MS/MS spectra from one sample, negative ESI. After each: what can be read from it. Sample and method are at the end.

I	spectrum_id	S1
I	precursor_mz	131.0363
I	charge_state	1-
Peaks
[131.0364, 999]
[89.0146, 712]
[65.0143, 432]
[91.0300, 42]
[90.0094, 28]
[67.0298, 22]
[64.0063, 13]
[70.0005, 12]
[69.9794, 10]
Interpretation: The ion is C6H3N4-. Likely class: Organonitrogen compounds.
Fragment ions: 65.0143 = C3HN2- (C3H2N2 lost); 91.0300 = C5H3N2- (CN2 lost); 131.0364 = C6H3N4- (precursor)

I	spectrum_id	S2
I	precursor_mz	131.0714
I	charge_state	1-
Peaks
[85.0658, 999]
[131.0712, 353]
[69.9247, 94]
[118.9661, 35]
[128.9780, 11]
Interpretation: The ion is C6H11O3-.
Fragment ions: 85.0658 = C5H9O- (CH2O2 lost); 131.0712 = C6H11O3- (precursor)

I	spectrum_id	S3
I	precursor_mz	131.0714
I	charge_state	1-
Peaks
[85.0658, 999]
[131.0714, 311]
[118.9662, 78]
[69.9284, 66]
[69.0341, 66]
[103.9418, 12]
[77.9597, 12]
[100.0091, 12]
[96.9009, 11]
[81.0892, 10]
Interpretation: The ion is C6H11O3-.
Fragment ions: 69.0341 = C4H5O- (C2H6O2 lost); 85.0658 = C5H9O- (CH2O2 lost); 131.0714 = C6H11O3- (precursor)

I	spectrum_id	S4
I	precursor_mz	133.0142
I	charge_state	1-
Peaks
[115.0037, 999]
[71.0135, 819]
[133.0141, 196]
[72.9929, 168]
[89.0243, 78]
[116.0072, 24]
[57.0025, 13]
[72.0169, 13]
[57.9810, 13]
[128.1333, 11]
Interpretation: The ion is C4H5O5-. Likely class: Hydroxy acids and derivatives.
Fragment ions: 71.0135 = C3H3O2- (CH2O3 lost); 72.9929 = C2HO3- (C2H4O2 lost); 89.0243 = C3H5O3- (CO2 lost); 115.0037 = C4H3O4- (H2O lost); 133.0141 = C4H5O5- (precursor)

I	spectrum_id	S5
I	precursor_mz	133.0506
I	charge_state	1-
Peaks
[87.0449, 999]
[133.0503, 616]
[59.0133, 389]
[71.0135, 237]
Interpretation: The ion is C5H9O4-.
Fragment ions: 59.0133 = C2H3O2- (C3H6O2 lost); 71.0135 = C3H3O2- (C2H6O2 lost); 87.0449 = C4H7O2- (CH2O2 lost); 133.0503 = C5H9O4- (precursor)

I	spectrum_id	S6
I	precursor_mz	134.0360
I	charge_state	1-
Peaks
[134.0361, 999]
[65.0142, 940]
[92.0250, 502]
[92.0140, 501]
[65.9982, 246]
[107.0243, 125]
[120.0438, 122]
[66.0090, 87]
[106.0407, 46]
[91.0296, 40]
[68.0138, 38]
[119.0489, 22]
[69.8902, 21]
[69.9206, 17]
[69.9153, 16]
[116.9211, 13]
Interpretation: Ion C6H4N3O-, likely [M-H]- of C6H5N3O; structure open.
Structure candidates for C6H5N3O [M-H]-, most likely first: 8% 1H-pyrrolo[2,3-b][1,4]oxazin-6-imine, N=c1cc2[nH]ccoc-2n1; 5% [1,2,4]triazolo[1,5-a]pyridin-7-ol, O=c1ccn2[nH]cnc2c1; 4% 4H-pyrazolo[1,5-a]pyrimidin-5-one, Oc1ccn2nccc2n1; 83% none of these
Fragment ions: 65.0142 = C3HN2- (C3H3NO lost); 65.9982 = C3NO- (C3H4N2 lost); 68.0138 = C3H2NO- (C3H2N2 lost); 91.0296 = C5H3N2- (HNCO lost); 92.0250 = C4H2N3- (C2H2O lost); 106.0407 = C5H4N3- (CO lost); 107.0243 = C5H3N2O- (HCN lost); 134.0361 = C6H4N3O- (precursor)

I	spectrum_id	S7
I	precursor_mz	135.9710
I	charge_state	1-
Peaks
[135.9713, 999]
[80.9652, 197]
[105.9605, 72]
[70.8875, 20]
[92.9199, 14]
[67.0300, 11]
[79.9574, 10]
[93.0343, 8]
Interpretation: Ion C2H2NO4S-, likely [M-H]- of C2H3NO4S; structure open.
Structure candidates for C2H3NO4S [M-H]-, most likely first: 22% isocyanatomethanesulfonic acid, O=C=NCS(=O)(=O)O; 4% cyanomethyl hydrogen sulfate, N#CCOS(=O)(=O)O; 3% N=C(C=O)S(=O)(=O)O (in silico); 71% none of these
Fragment ions: 80.9652 = HO3S- (C2HNO lost); 105.9605 = CNO3S- (CH2O lost); 135.9713 = C2H2NO4S- (precursor)

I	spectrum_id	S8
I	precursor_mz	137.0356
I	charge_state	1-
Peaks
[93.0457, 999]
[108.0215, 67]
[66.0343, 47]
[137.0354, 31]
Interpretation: Ion C6H5N2O2-, likely [M-H]- of C6H6N2O2; structure open.
Structure candidates for C6H6N2O2 [M-H]-, most likely first: 33% 2-aminonicotinic acid, Nc1ncccc1C(=O)O; 10% Urocanic acid, O=C(O)C=Cc1cnc[nH]1; 9% 6-aminonicotinic acid, Nc1ccc(C(=O)O)cn1; 48% none of these
Fragment ions: 66.0343 = C4H4N- (C2HNO2 lost); 93.0457 = C5H5N2- (CO2 lost); 137.0354 = C6H5N2O2- (precursor)

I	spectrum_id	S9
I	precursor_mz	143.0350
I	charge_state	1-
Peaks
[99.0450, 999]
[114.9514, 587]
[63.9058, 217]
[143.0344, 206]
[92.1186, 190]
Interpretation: Ion C6H7O4-, likely [M-H]- of C6H8O4; structure open.
Structure candidates for C6H8O4 [M-H]-, most likely first: 27% 3-Methylglutaconic acid, CC(=CC(=O)O)CC(=O)O; 8% Lactide, CC1OC(=O)C(C)OC1=O; 7% dimethylmaleic acid, CC(C(=O)O)=C(C)C(=O)O; 5% 1,1-Cyclobutanedicarboxylic acid, O=C(O)C1(C(=O)O)CCC1; 53% none of these
Fragment ions: 99.0450 = C5H7O2- (CO2 lost); 143.0344 = C6H7O4- (precursor)

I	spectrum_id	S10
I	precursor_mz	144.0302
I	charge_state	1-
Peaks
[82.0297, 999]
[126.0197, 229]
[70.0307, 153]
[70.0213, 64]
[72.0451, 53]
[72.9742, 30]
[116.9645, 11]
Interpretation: Ion C5H6NO4-, likely [M-H]- of C5H7NO4; structure open.
Structure candidates for C5H7NO4 [M-H]-, most likely first: 12% alpha-Ketoglutaramate, NC(=O)CCC(=O)C(=O)O; 10% 4-hydroxy-5-oxopyrrolidine-2-carboxylic acid, O=C1NC(C(=O)O)CC1O; 78% none of these
Fragment ions: 70.0307 = C3H4NO- (C2H2O3 lost); 72.0451 = C3H6NO- (C2O3 lost); 82.0297 = C4H4NO- (CH2O3 lost); 126.0197 = C5H4NO3- (H2O lost)

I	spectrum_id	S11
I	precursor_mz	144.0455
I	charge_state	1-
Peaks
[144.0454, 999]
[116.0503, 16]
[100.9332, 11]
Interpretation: Ion C9H6NO-, likely [M-H]- of C9H7NO; structure open.
Fragment ions: 116.0503 = C8H6N- (CO lost); 144.0454 = C9H6NO- (precursor)

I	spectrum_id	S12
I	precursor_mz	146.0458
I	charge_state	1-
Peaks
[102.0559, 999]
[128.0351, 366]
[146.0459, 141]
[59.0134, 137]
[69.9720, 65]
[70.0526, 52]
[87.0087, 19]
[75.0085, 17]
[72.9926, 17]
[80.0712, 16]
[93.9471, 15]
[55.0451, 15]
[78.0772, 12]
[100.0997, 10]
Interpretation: C5H9NO4, seen as [M-H]-; assigned to glutamic acid, NC(CCC(=O)O)C(=O)O.
Structure candidates for C5H9NO4 [M-H]-, most likely first: 94% glutamic acid, NC(CCC(=O)O)C(=O)O; 6% none of these
Fragment ions: 59.0134 = C2H3O2- acetate or sugar cross-ring ion; 102.0559 = C4H8NO2- (CO2 lost); 128.0351 = C5H6NO3- (H2O lost); 146.0459 = C5H8NO4- (precursor)
